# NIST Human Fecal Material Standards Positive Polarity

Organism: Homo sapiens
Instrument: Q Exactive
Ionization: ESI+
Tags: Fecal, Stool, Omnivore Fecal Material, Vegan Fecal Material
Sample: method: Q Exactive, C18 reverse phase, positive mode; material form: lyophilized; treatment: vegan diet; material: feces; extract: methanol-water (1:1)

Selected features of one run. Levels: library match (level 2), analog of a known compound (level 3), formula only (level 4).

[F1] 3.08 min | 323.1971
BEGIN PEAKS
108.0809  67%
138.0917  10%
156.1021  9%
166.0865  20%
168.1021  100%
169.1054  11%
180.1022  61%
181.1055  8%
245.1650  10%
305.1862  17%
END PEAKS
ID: Best ion formula, uncertain: C17H27N2O4+.
Peak formulas, by exact mass: 108.0809: C7H10N+; 138.0917: C8H12NO+; 156.1021: C8H14NO2+; 166.0865: C9H12NO2+; 168.1021: C9H14NO2+; 180.1022: C10H14NO2+; 245.1650: C15H21N2O+ (C2H6O3 lost); 305.1862: C17H25N2O3+ (H2O lost)

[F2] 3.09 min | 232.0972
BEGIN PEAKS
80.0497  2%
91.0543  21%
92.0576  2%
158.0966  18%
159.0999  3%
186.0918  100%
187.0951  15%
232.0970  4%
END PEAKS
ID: Likely formula C13H13NO3 ([M+H]+, ion C13H14NO3+).
Peak formulas, by exact mass: 91.0543: C7H7+; 158.0966: C11H12N+ (C2H2O3 lost); 186.0918: C12H12NO+ (CH2O2 lost); 232.0970: C13H14NO3+ precursor

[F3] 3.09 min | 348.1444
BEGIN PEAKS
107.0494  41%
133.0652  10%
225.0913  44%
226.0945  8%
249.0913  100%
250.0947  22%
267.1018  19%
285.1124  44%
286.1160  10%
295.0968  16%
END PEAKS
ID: Likely formula C18H18O6 ([M+NH4]+, ion C18H22NO6+).
Peak formulas, by exact mass: 107.0494: C7H7O+; 133.0652: C9H9O+; 225.0913: C15H13O2+; 249.0913: C17H13O2+ (CH9NO4 lost); 267.1018: C17H15O3+ (CH7NO3 lost); 285.1124: C17H17O4+ (CH5NO2 lost); 295.0968: C18H15O4+ (2 H2O + NH3 lost)

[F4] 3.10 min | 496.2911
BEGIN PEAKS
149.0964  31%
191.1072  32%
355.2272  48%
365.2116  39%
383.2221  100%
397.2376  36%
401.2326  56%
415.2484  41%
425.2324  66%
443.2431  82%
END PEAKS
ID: Ion formula C26H42NO8+; adduct and structure open.
Peak formulas, by exact mass: 149.0964: C10H13O+; 191.1072: C12H15O2+; 355.2272: C23H31O3+; 365.2116: C24H29O3+; 383.2221: C24H31O4+; 397.2376: C25H33O4+ (CH9NO4 lost); 401.2326: C24H33O5+ (C2H9NO3 lost); 415.2484: C25H35O5+ (CH7NO3 lost); 425.2324: C26H33O5+ (H9NO3 lost); 443.2431: C26H35O6+ (2 H2O + NH3 lost)

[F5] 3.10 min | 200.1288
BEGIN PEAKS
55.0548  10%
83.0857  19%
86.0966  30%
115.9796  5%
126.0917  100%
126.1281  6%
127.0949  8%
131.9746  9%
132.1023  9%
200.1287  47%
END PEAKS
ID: Ion formula C10H18NO3+; adduct and structure open.
Peak formulas, by exact mass: 55.0548: C4H7+; 83.0857: C6H11+; 86.0966: C5H12N+; 126.0917: C7H12NO+ (C3H6O2 lost); 126.1281: C8H16N+ (C2H2O3 lost); 132.1023: C6H14NO2+ (C4H4O lost); 200.1287: C10H18NO3+ precursor

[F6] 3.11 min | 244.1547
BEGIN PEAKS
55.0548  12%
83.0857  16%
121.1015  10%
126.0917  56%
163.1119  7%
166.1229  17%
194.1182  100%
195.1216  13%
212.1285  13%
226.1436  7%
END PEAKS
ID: Ion formula C12H22NO4+; adduct and structure open.
Peak formulas, by exact mass: 55.0548: C4H7+; 83.0857: C6H11+; 121.1015: C9H13+; 126.0917: C7H12NO+; 163.1119: C11H15O+ (CH7NO3 lost); 166.1229: C10H16NO+ (C2H6O3 lost); 194.1182: C11H16NO2+ (CH6O2 lost); 212.1285: C11H18NO3+ (CH4O lost); 226.1436: C12H20NO3+ (H2O lost)

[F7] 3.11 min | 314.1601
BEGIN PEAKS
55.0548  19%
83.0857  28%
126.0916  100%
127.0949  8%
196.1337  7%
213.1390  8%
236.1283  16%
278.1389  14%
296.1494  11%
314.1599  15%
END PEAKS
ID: Ion formula C15H24NO6+; adduct and structure open. Class: Carboxylic acids and derivatives.
Peak formulas, by exact mass: 55.0548: C4H7+; 83.0857: C6H11+; 126.0916: C7H12NO+; 196.1337: C11H18NO2+; 236.1283: C13H18NO3+ (C2H6O3 lost); 278.1389: C15H20NO4+ (2 H2O lost); 296.1494: C15H22NO5+ (H2O lost); 314.1599: C15H24NO6+ precursor

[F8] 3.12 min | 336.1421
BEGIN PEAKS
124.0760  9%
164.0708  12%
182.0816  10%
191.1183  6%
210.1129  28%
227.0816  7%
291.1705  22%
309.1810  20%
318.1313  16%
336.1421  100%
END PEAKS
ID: Ion formula C15H23NNaO6+; adduct and structure open. This ion alone may not settle the call.
Peak formulas, by exact mass: 124.0760: C7H10NO+; 164.0708: C9H10NO2+; 182.0816: C9H12NO3+; 210.1129: C11H16NO3+; 318.1313: C15H21NNaO5+ (H2O lost); 336.1421: C15H23NNaO6+ precursor

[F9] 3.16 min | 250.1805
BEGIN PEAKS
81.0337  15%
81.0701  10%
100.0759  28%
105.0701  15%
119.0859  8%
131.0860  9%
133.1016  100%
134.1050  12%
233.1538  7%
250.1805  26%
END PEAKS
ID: Ion formula C15H24NO2+; adduct and structure open.
Peak formulas, by exact mass: 81.0337: C5H5O+; 81.0701: C6H9+; 105.0701: C8H9+; 119.0859: C9H11+; 131.0860: C10H11+; 133.1016: C10H13+; 233.1538: C15H21O2+ (NH3 lost); 250.1805: C15H24NO2+ precursor

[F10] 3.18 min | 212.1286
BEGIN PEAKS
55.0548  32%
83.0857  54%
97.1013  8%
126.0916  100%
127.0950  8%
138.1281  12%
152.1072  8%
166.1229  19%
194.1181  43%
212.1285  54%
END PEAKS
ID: Ion formula C11H18NO3+; adduct and structure open.
Peak formulas, by exact mass: 55.0548: C4H7+; 83.0857: C6H11+; 97.1013: C7H13+; 126.0916: C7H12NO+ (C4H6O2 lost); 138.1281: C9H16N+ (C2H2O3 lost); 152.1072: C9H14NO+ (C2H4O2 lost); 166.1229: C10H16NO+ (CH2O2 lost); 194.1181: C11H16NO2+ (H2O lost); 212.1285: C11H18NO3+ precursor

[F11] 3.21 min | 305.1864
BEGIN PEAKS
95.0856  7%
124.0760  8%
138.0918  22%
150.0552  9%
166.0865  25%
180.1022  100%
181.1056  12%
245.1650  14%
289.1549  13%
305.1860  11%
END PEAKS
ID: Ion formula C17H25N2O3+; adduct and structure open.
Peak formulas, by exact mass: 95.0856: C7H11+; 124.0760: C7H10NO+; 138.0918: C8H12NO+; 150.0552: C8H8NO2+; 166.0865: C9H12NO2+; 180.1022: C10H14NO2+; 245.1650: C15H21N2O+ (C2H4O2 lost); 289.1549: C16H21N2O3+ (CH4 lost); 305.1860: C17H25N2O3+ precursor

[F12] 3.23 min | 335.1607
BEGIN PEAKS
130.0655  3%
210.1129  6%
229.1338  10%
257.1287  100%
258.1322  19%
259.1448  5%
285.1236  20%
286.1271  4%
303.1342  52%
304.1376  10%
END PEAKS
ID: Likely formula C17H22N2O5 ([M+H]+, ion C17H23N2O5+).
Peak formulas, by exact mass: 210.1129: C11H16NO3+; 229.1338: C14H17N2O+; 257.1287: C15H17N2O2+ (C2H6O3 lost); 259.1448: C15H19N2O2+ (C2H4O3 lost); 285.1236: C16H17N2O3+ (CH6O2 lost); 303.1342: C16H19N2O4+ (CH4O lost)

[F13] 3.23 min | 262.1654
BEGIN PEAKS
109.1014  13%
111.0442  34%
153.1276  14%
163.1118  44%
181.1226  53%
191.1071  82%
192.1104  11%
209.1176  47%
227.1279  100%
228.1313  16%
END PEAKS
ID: Likely formula C12H20O5 ([M+NH4]+, ion C12H24NO5+).
Peak formulas, by exact mass: 109.1014: C8H13+; 111.0442: C6H7O2+; 153.1276: C10H17O+; 163.1118: C11H15O+ (CH9NO4 lost); 181.1226: C11H17O2+ (CH7NO3 lost); 191.1071: C12H15O2+ (H9NO3 lost); 209.1176: C12H17O3+ (2 H2O + NH3 lost); 227.1279: C12H19O4+ (H2O + NH3 lost)
Structure candidates for C12H20O5 [M+NH4]+, most likely first: 4-Oxododecanedioic acid, O=C(O)CCCCCCCC(=O)CCC(=O)O (0.30); 6-Oxododecanedioic acid, O=C(O)CCCCCC(=O)CCCCC(=O)O (0.04); none of these (0.66)

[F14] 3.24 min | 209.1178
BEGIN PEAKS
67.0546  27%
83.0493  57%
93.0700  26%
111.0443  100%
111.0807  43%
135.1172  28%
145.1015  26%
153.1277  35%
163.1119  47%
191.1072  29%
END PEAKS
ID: Ion formula C12H17O3+; adduct and structure open. Possibly formed in the source.
Peak formulas, by exact mass: 67.0546: C5H7+; 83.0493: C5H7O+; 93.0700: C7H9+; 111.0443: C6H7O2+ (C6H10O lost); 111.0807: C7H11O+ (C5H6O2 lost); 135.1172: C10H15+ (C2H2O3 lost); 145.1015: C11H13+ (CH2O2 + H2O lost); 153.1277: C10H17O+ (C2O2 lost); 163.1119: C11H15O+ (CH2O2 lost); 191.1072: C12H15O2+ (H2O lost)

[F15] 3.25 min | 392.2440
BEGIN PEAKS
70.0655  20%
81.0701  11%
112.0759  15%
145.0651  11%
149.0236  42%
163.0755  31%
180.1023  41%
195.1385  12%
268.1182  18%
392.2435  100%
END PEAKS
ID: Ion formula C22H34NO5+; adduct and structure open.
Peak formulas, by exact mass: 70.0655: C4H8N+; 81.0701: C6H9+; 112.0759: C6H10NO+; 145.0651: C10H9O+; 149.0236: C8H5O3+; 163.0755: C10H11O2+; 180.1023: C10H14NO2+; 195.1385: C12H19O2+; 268.1182: C13H18NO5+; 392.2435: C22H34NO5+ precursor

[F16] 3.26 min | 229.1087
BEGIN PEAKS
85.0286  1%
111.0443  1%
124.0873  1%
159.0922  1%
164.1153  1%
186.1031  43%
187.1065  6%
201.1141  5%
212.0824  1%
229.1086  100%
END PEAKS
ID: Likely formula C12H12N4O ([M+H]+, ion C12H13N4O+).
Peak formulas, by exact mass: 186.1031: C11H12N3+ (HNCO lost); 201.1141: C11H13N4+ (CO lost); 229.1086: C12H13N4O+ precursor
Structure candidates for C12H12N4O [M+H]+, most likely first: CC1(C)CC2(C)OC(=N)C1(C#N)C2(C#N)C#N (0.39); none of these (0.61)

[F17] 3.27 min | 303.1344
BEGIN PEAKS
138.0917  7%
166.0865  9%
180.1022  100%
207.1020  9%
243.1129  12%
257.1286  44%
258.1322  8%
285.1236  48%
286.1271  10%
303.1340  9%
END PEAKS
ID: Ion formula C16H19N2O4+; adduct and structure open.
Peak formulas, by exact mass: 138.0917: C8H12NO+; 166.0865: C9H12NO2+; 180.1022: C10H14NO2+; 207.1020: C12H15O3+ (C4H4N2O lost); 243.1129: C14H15N2O2+ (C2H4O2 lost); 257.1286: C15H17N2O2+ (CH2O2 lost); 285.1236: C16H17N2O3+ (H2O lost); 303.1340: C16H19N2O4+ precursor

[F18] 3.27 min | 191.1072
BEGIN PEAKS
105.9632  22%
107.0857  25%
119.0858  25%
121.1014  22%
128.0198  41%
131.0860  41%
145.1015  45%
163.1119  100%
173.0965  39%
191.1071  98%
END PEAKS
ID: Ion formula C12H15O2+; adduct and structure open. Possibly formed in the source.
Peak formulas, by exact mass: 107.0857: C8H11+ (C4H4O2 lost); 119.0858: C9H11+ (C3H4O2 lost); 121.1014: C9H13+ (C3H2O2 lost); 131.0860: C10H11+ (C2H4O2 lost); 145.1015: C11H13+ (CH2O2 lost); 163.1119: C11H15O+ (CO lost); 173.0965: C12H13O+ (H2O lost); 191.1071: C12H15O2+ precursor

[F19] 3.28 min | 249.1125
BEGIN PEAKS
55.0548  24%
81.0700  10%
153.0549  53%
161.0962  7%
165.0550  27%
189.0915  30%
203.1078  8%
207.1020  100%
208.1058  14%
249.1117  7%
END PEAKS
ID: Ion formula C14H17O4+; adduct and structure open.
Peak formulas, by exact mass: 55.0548: C4H7+; 81.0700: C6H9+; 153.0549: C8H9O3+ (C6H8O lost); 161.0962: C11H13O+ (C3H4O3 lost); 165.0550: C9H9O3+ (C5H8O lost); 189.0915: C12H13O2+ (C2H4O2 lost); 203.1078: C13H15O2+ (CH2O2 lost); 207.1020: C12H15O3+ (C2H2O lost); 249.1117: C14H17O4+ precursor

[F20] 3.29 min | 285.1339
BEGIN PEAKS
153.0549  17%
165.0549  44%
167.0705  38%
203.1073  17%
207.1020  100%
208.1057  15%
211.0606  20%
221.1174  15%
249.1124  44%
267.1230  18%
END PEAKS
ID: Likely formula C14H20O6 ([M+H]+, ion C14H21O6+).
Peak formulas, by exact mass: 153.0549: C8H9O3+; 165.0549: C9H9O3+; 167.0705: C9H11O3+; 203.1073: C13H15O2+ (CH6O4 lost); 207.1020: C12H15O3+ (C2H6O3 lost); 211.0606: C10H11O5+ (C4H10O lost); 221.1174: C13H17O3+ (CH2O2 + H2O lost); 249.1124: C14H17O4+ (2 H2O lost); 267.1230: C14H19O5+ (H2O lost)
Structure candidates for C14H20O6 [M+H]+, most likely first: Cc1c(CCCC(C)O)oc(CCC(=O)O)c1C(=O)O (0.21); none of these (0.79)

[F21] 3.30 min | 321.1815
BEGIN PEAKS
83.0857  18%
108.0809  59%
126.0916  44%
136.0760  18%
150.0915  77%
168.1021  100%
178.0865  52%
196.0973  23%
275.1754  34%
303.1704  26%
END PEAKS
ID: Ion formula C17H25N2O4+; adduct and structure open.
Peak formulas, by exact mass: 83.0857: C6H11+; 108.0809: C7H10N+; 126.0916: C7H12NO+; 136.0760: C8H10NO+; 150.0915: C9H12NO+; 168.1021: C9H14NO2+; 178.0865: C10H12NO2+; 196.0973: C10H14NO3+; 275.1754: C16H23N2O2+ (CH2O2 lost); 303.1704: C17H23N2O3+ (H2O lost)

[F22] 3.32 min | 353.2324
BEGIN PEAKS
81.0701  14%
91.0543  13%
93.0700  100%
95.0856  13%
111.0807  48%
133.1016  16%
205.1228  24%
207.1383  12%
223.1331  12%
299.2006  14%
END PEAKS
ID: Ion formula C20H33O5+; adduct and structure open.
Peak formulas, by exact mass: 81.0701: C6H9+; 91.0543: C7H7+; 93.0700: C7H9+; 95.0856: C7H11+; 111.0807: C7H11O+; 133.1016: C10H13+; 205.1228: C13H17O2+; 207.1383: C13H19O2+; 223.1331: C13H19O3+; 299.2006: C20H27O2+ (3 H2O lost)

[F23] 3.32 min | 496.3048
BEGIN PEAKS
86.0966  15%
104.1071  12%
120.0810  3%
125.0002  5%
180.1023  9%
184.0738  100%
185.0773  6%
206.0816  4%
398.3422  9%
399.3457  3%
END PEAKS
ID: Lipid PC 15:0 (C23H46NO8P, [M+H]+); chains and positions are not fixed.
Peak formulas, by exact mass: 86.0966: C5H12N+; 104.1071: C5H14NO+; 125.0002: C2H6O4P+; 180.1023: C10H14NO2+; 184.0738: C5H15NO4P+; 206.0816: C11H12NO3+

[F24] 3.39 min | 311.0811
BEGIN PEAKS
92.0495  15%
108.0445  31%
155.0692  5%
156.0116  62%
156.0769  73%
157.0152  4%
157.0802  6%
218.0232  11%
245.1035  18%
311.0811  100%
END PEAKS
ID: [M+H]+, C12H14N4O4S, COc1cc(NS(=O)(=O)c2ccc(N)cc2)nc(OC)n1, Sulfadimethoxine [level 2] Ambiguous: Sulfadoxine (COc1ncnc(NS(=O)(=O)c2ccc(N)cc2)c1OC) fits too. (Benzene and substituted derivatives).
Peak formulas, by exact mass: 92.0495: C6H6N+; 108.0445: C6H6NO+; 156.0116: C6H6NO2S+; 156.0769: C6H10N3O2+; 218.0232: C6H8N3O4S+ (C6H7N lost); 245.1035: C12H13N4O2+ (H2O2S lost); 311.0811: C12H15N4O4S+ precursor

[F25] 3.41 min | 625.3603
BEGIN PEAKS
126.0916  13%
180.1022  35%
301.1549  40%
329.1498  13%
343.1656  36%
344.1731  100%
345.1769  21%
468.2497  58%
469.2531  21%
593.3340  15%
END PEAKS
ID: Likely formula C34H48N4O7 ([M+H]+, ion C34H49N4O7+). Class: Tetrapyrroles and derivatives.
Peak formulas, by exact mass: 126.0916: C7H12NO+; 180.1022: C10H14NO2+; 301.1549: C17H21N2O3+; 329.1498: C18H21N2O4+; 343.1656: C19H23N2O4+; 344.1731: C19H24N2O4+•; 468.2497: C26H34N3O5+; 593.3340: C33H45N4O6+ (CH4O lost)

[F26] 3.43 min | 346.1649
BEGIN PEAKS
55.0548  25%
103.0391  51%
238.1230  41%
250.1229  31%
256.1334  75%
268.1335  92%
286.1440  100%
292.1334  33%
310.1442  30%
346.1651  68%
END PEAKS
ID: Likely formula C19H23NO5 ([M+H]+, ion C19H24NO5+).
Peak formulas, by exact mass: 55.0548: C4H7+; 103.0391: C4H7O3+; 238.1230: C16H16NO+; 250.1229: C17H16NO+ (C2H8O4 lost); 256.1334: C16H18NO2+ (C3H6O3 lost); 268.1335: C17H18NO2+ (C2H6O3 lost); 286.1440: C17H20NO3+ (C2H4O2 lost); 292.1334: C19H18NO2+ (3 H2O lost); 310.1442: C19H20NO3+ (2 H2O lost); 346.1651: C19H24NO5+ precursor

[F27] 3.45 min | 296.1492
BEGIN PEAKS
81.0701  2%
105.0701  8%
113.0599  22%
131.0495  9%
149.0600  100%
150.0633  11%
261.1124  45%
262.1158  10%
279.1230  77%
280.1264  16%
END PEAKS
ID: Likely formula C15H18O5 ([M+NH4]+, ion C15H22NO5+).
Peak formulas, by exact mass: 105.0701: C8H9+; 113.0599: C6H9O2+; 131.0495: C9H7O+; 149.0600: C9H9O2+; 261.1124: C15H17O4+ (H2O + NH3 lost); 279.1230: C15H19O5+ (NH3 lost)
Structure candidates for C15H18O5 [M+NH4]+, most likely first: CC(CC(=O)CC(C)c1ccc(C(=O)O)cc1)C(=O)O (in silico) (0.12); none of these (0.88)

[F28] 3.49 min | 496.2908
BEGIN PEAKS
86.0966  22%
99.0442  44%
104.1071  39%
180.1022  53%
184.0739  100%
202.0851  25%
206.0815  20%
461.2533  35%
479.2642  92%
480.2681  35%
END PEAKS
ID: Level 4: C26H42NO8+.
Peak formulas, by exact mass: 99.0442: C5H7O2+; 180.1022: C10H14NO2+; 184.0739: C9H12O4+•; 206.0815: C11H12NO3+; 461.2533: C26H37O7+ (H2O + NH3 lost); 479.2642: C26H39O8+ (NH3 lost)

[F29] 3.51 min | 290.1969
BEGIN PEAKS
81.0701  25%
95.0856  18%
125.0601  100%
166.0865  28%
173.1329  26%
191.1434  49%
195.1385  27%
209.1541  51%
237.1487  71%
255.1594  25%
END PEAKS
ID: Likely formula C14H24O5 ([M+NH4]+, ion C14H28NO5+).
Peak formulas, by exact mass: 81.0701: C6H9+; 95.0856: C7H11+; 125.0601: C7H9O2+; 173.1329: C13H17+; 191.1434: C13H19O+ (CH9NO4 lost); 195.1385: C12H19O2+ (C2H9NO3 lost); 209.1541: C13H21O2+ (CH7NO3 lost); 237.1487: C14H21O3+ (2 H2O + NH3 lost); 255.1594: C14H23O4+ (H2O + NH3 lost)

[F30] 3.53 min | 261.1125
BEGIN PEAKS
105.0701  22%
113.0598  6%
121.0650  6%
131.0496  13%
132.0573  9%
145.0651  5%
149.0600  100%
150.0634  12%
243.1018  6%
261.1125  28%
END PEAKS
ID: Ion formula C15H17O4+; adduct and structure open. Class: Prenol lipids.
Peak formulas, by exact mass: 105.0701: C8H9+; 113.0598: C6H9O2+; 121.0650: C8H9O+; 131.0496: C9H7O+; 145.0651: C10H9O+; 149.0600: C9H9O2+; 243.1018: C15H15O3+ (H2O lost); 261.1125: C15H17O4+ precursor
